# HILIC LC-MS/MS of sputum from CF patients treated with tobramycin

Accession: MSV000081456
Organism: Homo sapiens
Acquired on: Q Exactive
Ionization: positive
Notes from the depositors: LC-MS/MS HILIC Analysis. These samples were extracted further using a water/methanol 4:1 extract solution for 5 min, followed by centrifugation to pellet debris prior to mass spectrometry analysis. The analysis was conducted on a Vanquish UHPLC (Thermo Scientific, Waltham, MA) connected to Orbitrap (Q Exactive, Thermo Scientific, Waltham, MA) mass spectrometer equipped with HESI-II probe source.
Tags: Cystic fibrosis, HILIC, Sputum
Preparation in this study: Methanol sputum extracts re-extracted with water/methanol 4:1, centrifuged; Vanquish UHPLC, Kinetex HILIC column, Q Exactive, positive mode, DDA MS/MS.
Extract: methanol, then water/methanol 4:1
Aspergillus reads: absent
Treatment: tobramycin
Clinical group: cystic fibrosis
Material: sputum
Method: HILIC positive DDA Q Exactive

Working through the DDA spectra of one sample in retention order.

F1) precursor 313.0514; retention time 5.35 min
88.0393:37 120.0115:126[C3H6NO2S+] 122.0271:35 148.0427:28 151.9832:26 153.9991:69[C3H8NO2S2+] 160.0604:31 170.9890:20 177.9997:30 192.0323:999[C6H10NO4S+] 193.0357:76 194.0480:171[C6H12NO4S+] 195.0508:26 241.0296:61 267.0455:33 313.0530:76[C9H17N2O6S2+ (precursor)]
Assignment: C9H17N2O6S2+; most likely C9H16N2O6S2 as [M+H]+. No structure assigned. Class: Carboxylic acids and derivatives. Estimated probability 0.84.
Structure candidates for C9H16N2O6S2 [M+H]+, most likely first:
- CC(O)C(=O)NC(CSSCC(N)C(=O)O)C(=O)O (in silico) (0.17)
- CC(NC(CSSCC(N)C(=O)O)C(=O)O)C(=O)O (0.04)
- something else (0.79)

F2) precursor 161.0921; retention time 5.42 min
90.0549:999[C3H8NO2+] 90.1003:43 98.0601:719[C5H8NO+] 102.0549:60[C4H8NO2+] 114.0157:50 115.0867:185[C5H11N2O+] 116.0708:74[C5H10NO2+] 120.0810:47 125.8337:51 144.0649:80[C6H10NO3+] 161.0918:356[C6H13N2O3+ (precursor)]
Assignment: C6H13N2O3+; most likely C6H12N2O3 as [M+H]+. No structure assigned. Estimated probability 0.98.
Structure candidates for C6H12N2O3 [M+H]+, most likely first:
- beta-Ala-Ala, CC(NC(=O)CCN)C(=O)O (0.13)
- alanyl-L-alanine, CC(N)C(=O)NC(C)C(=O)O (0.09)
- something else (0.78)

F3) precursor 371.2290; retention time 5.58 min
84.0440:48[C4H6NO+] 84.0809:404[C5H10N+] 86.0965:211[C5H12N+] 129.0649:50 129.1020:278[C6H13N2O+] 130.0864:449[C6H12NO2+] 147.1125:326[C6H15N2O2+] 176.8633:46 197.1285:307[C10H17N2O2+] 198.2361:62 283.1465:184 371.2296:999[C17H31N4O5+ (precursor)]
Assignment: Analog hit: PyroGlu-Pro-Lys | NCCCCC(NC(=O)C1CCCN1C(=O)C1CCC(=O)N1)C(=O)O | [M+H]+ | delta +16.0313 | +CH4. That gives C17H30N4O5 ([M+H]+). The formula is firmer than the structure.

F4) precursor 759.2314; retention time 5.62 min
78.0884:25 84.0445:32 98.0608:30 113.1220:28 119.0483:29 126.0549:293[C6H8NO2+] 138.0551:999[C7H8NO2+] 139.0580:111 141.0184:175[C6H5O4+] 144.0658:195[C6H10NO3+] 164.1823:31 168.0659:300[C8H10NO3+] 186.0761:351[C8H12NO4+] 204.0866:183[C8H14NO5+] 344.0982:29 362.1081:254[C14H20NO10+] 368.3386:29
Assignment: Ion formula C28H43N2O22+; adduct and structure open. Class: Organooxygen compounds. Estimated probability 0.94.
Structure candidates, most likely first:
- CC(=O)NC1C(O)OC(CO)C(O)C1OC1OC(C(=O)O)C(OC2OC(CO)C(O)C(OC3OC(C(=O)O)=CC(O)C3O)C2NC(C)=O)C(O)C1O as [M+H]+ (0.18)
- beta-GlcpA-(1->3)-GlcpNAc-(1->4)-GlcpA-(1->3)-GlcpNAc, CC(=O)NC1C(O)OC(CO)C(O)C1OC1OC(C(=O)O)C(OC2OC(CO)C(O)C(OC3OC(C(=O)O)C(O)C(O)C3O)C2NC(C)=O)C(O)C1O as [M+H-H2O]+ (0.06)
- CC(=O)NC1C(O)OC(CO)C(OC2OC(C(=O)O)C(OC3OC(CO)C(OC4OC(C(=O)O)=CC(O)C4O)C(O)C3NC(C)=O)C(O)C2O)C1O as [M+H]+ (0.05)
- something else (0.71)

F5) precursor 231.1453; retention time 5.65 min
115.0868:305[C5H11N2O+] 116.0707:71[C5H10NO2+] 157.0609:61[C6H9N2O3+] 157.0971:264[C7H13N2O2+] 158.0812:403[C7H12NO3+] 189.1345:109[C7H17N4O2+] 200.1031:52[C8H14N3O3+] 214.1200:66 231.1449:999[C9H19N4O3+ (precursor)]
Assignment: C9H19N4O3+; most likely C9H18N4O3 as [M+H]+. No structure assigned. Estimated probability 0.97.

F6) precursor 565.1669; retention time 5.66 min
81.0337:144[C5H5O+] 124.9713:32 125.9015:34 136.0617:999[C5H6N5+] 137.0650:50 164.9663:35 282.2788:69 332.0748:235 413.3415:35 489.8367:46
Assignment: C20H26N10O8P+; most likely C20H25N10O8P as [M+H]+. No structure assigned. Estimated probability 0.97.
Structure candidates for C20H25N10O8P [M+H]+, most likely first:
- dApdA, Nc1ncnc2c1ncn2C1CC(O)C(COP(=O)(O)OC2CC(n3cnc4c(N)ncnc43)OC2CO)O1 (0.26)
- Nc1ncnc2c1ncn2C1CC(O)C(COP(=O)(O)OCC2OC(n3cnc4c(N)ncnc43)CC2O)O1 (0.19)
- something else (0.55)

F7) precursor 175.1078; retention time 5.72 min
88.0394:19 88.0756:12 112.0757:44[C6H10NO+] 113.0709:44[C5H9N2O+] 114.0546:10 115.0866:376[C5H11N2O+] 116.0705:106[C5H10NO2+] 116.0900:23 118.0862:999[C5H12NO2+] 133.0968:13 134.0446:11 139.0862:25 157.0972:47[C7H13N2O2+] 158.0811:114[C7H12NO3+] 159.0755:66[C6H11N2O3+] 175.1084:30[C7H15N2O3+ (precursor)]
Assignment: C7H15N2O3+; most likely C7H14N2O3 as [M+H]+. No structure assigned. Class: Carboxylic acids and derivatives. Estimated probability 0.96.

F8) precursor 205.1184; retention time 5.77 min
82.0653:129[C5H8N+] 85.9357:20 87.8806:19 100.0756:215[C5H10NO+] 116.0533:42 128.0705:999[C6H10NO2+] 129.0741:96 141.1022:93[C7H13N2O+] 142.0343:23 145.0972:647[C6H13N2O2+] 146.1013:37 147.0802:25 159.8155:22 169.0983:30 170.0816:335[C8H12NO3+] 171.0842:29 176.9837:20 187.1079:338[C8H15N2O3+] 188.1112:32 200.0011:22 205.1177:86[C8H17N2O4+ (precursor)]
Assignment: C8H17N2O4+; most likely C8H16N2O4 as [M+H]+. No structure assigned. Estimated probability 0.99.
Structure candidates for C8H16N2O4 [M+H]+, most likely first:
- 2-acetamido-6-amino-5-hydroxyhexanoic acid, CC(=O)NC(CCC(O)CN)C(=O)O (in silico) (0.05)
- N6-Acetyl-5S-hydroxy-lysine, CC(=O)NCC(O)CCC(N)C(=O)O (0.05)
- something else (0.90)

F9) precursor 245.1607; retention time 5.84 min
86.0598:9 88.0867:16[C3H10N3+] 112.0753:29[C6H10NO+] 114.0911:45[C6H12NO+] 115.0864:98[C5H11N2O+] 116.0706:85[C5H10NO2+] 129.1030:8 139.0865:8 142.1336:9 157.0973:48[C7H13N2O2+] 158.0812:264[C7H12NO3+] 158.1287:32[C7H16N3O+] 159.0849:13 163.0948:8 175.1075:27[C7H15N2O3+] 199.9990:8 200.1022:28[C8H14N3O3+] 203.1505:119[C8H19N4O2+] 204.1534:11 227.1039:8 228.1337:18[C10H18N3O3+] 245.1607:999[C10H21N4O3+ (precursor)]
Assignment: C10H21N4O3+; most likely C10H20N4O3 as [M+H]+. No structure assigned. Estimated probability 0.98.
Structure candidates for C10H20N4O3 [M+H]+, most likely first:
- CC(=O)NC(CCCNC(=N)N(C)C)C(=O)O (in silico) (0.11)
- CCNC(N)=NCCCC(NC(C)=O)C(=O)O (0.07)
- CN=C(NC)NCCCC(NC(C)=O)C(=O)O (in silico) (0.04)
- something else (0.78)

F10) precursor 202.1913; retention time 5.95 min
86.0965:999[C5H12N+] 89.1072:256[C4H13N2+] 90.0336:48 100.0754:47[C5H10NO+] 114.0551:55 156.9748:100 174.9847:99 179.9908:592 185.1651:416[C10H21N2O+] 198.0009:260 202.1923:710[C10H24N3O+ (precursor)]
Assignment: C10H24N3O+; most likely C10H23N3O as [M+H]+. No structure assigned. Estimated probability 0.96.

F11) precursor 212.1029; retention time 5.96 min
83.0604:24 84.9595:38 88.0757:29 109.0759:145[C6H9N2+] 116.0705:107[C5H10NO2+] 124.0869:999[C6H10N3+] 125.0906:70 126.1024:20 129.9808:19 147.9912:34 148.0270:20 148.0868:45[C8H10N3+] 166.0974:470[C8H12N3O+] 167.1011:44 170.0923:440[C7H12N3O2+] 171.0965:42 194.0924:92[C9H12N3O2+] 195.0958:19 212.1028:345[C9H14N3O3+ (precursor)]
Assignment: C9H14N3O3+; most likely C9H13N3O3 as [M+H]+. No structure assigned. Estimated probability 1.00.
Structure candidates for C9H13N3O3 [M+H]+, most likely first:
- N-Acetyl-1-methyl-histidine, CC(=O)NC(Cc1cn(C)cn1)C(=O)O (0.28)
- something else (0.72)

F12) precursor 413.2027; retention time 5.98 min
86.0601:54[C4H8NO+] 141.1024:108[C7H13N2O+] 169.0974:179[C8H13N2O2+] 187.1077:999[C8H15N2O3+] 199.1074:226[C9H15N2O3+] 227.1030:114[C10H15N2O4+] 245.1126:63[C10H17N2O5+] 271.7250:48
Assignment: C18H29N4O7+; most likely C18H28N4O7 as [M+H]+. No structure assigned. Class: Polypeptides. Estimated probability 0.95.
Structure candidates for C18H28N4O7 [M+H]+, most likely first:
- CC(NC(=O)C1CCCN1C(=O)C(CCC(=O)O)NC(=O)C1CCCN1)C(=O)O (in silico) (0.20)
- something else (0.80)

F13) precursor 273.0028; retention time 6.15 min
102.1270:34 105.0008:48[C3H5O2S+] 105.9780:30 122.0270:999[C3H8NO2S+] 123.0304:37 151.9835:628[C3H6NO2S2+] 273.0030:132[C6H13N2O4S3+ (precursor)]
Assignment: C6H13N2O4S3+; most likely C6H12N2O4S3 as [M+H]+. No structure assigned. Class: Carboxylic acids and derivatives. Estimated probability 0.95.
Structure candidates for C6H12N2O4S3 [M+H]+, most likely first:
- Bis(2-amino-2-carboxyethyl)trisulfide, NC(CSSSCC(N)C(=O)O)C(=O)O (0.48)
- NC(CSSC(S)C(N)C(=O)O)C(=O)O (0.03)
- NC(CSSCC(N)(S)C(=O)O)C(=O)O (0.03)
- something else (0.46)

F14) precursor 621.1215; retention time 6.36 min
81.0336:138[C5H5O+] 112.0506:325[C4H6N3O+] 133.0970:36 135.0032:28 136.0617:999[C5H6N5+] 137.0655:45 147.1127:47[C6H15N2O2+] 192.0766:225 193.0811:30 290.0527:62 332.0742:263 364.2472:35
Assignment: C19H27N8O12P2+; most likely C19H26N8O12P2 as [M+H]+. No structure assigned. Estimated probability 0.98.
Structure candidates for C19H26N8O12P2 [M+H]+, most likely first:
- Nc1ccn(C2CC(OP(=O)(O)OCC3OC(n4cnc5c(N)ncnc54)CC3O)C(COP(=O)(O)O)O2)c(=O)n1 (in silico) (0.16)
- Nc1ccn(C2CC(O)C(COP(=O)(O)OC3CC(n4cnc5c(N)ncnc54)OC3COP(=O)(O)O)O2)c(=O)n1 (0.09)
- Nc1ccn(C2COC(COP(=O)(O)OC3C(COP(=O)(O)O)OCC3n3cnc4c(N)ncnc43)C2O)c(=O)n1 (0.05)
- Nc1ccn(C2CC(OP(=O)(O)OCC3CC(O)C(n4cnc5c(N)ncnc54)O3)C(COP(=O)(O)O)O2)c(=O)n1 (0.04)
- Nc1ccn(C2CC(OP(=O)(O)O)C(COP(=O)(O)OC3CC(n4cnc5c(N)ncnc54)OC3CO)O2)c(=O)n1 (0.04)
- something else (0.62)

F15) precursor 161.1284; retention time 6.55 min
84.0808:999[C5H10N+] 85.0842:83 91.9283:19 98.0965:72[C6H12N+] 130.0863:595[C6H12NO2+] 131.0898:30 144.1020:62[C7H14NO2+] 161.1285:167[C7H17N2O2+ (precursor)]
Assignment: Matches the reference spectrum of N-Methyllysine. Formula C7H16N2O2, ion [M+H]+, structure CNCCCCC(N)C(=O)O.

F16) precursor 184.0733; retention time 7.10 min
82.9462:10 84.9598:197 86.0965:409[C5H12N+] 87.0998:20 98.0964:16 98.9841:18[H4O4P+] 102.9701:37 113.1074:21 114.9562:51 115.9640:59 116.9720:76 117.9798:141 120.9811:11 124.9999:286[C2H6O4P+] 125.9862:11 132.9670:46 139.9877:14 143.9970:19 161.9695:24 162.0076:49 167.0812:12 184.0733:999[C5H15NO4P+ (precursor)]
Assignment: Ion formula C5H15NO4P+; adduct and structure open. Estimated probability 1.00.

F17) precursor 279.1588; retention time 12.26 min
93.8850:20 114.8511:20 149.0234:999[C8H5O3+] 150.0271:117 153.1392:40 191.0703:43[C11H11O3+] 217.2322:24 219.0573:122 252.2435:49 262.0209:112
Assignment: C16H23O4+; most likely C16H22O4 as [M+H]+. No structure assigned. Class: Benzene and substituted derivatives. Estimated probability 0.97.
Structure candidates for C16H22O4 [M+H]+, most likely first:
- Dibutyl phthalate, CCCCOC(=O)c1ccccc1C(=O)OCCCC (0.30)
- Diisobutyl phthalate, CC(C)COC(=O)c1ccccc1C(=O)OCC(C)C (0.07)
- Octyl hydrogen phthalate, CCCCCCCCOC(=O)c1ccccc1C(=O)O (0.05)
- something else (0.58)
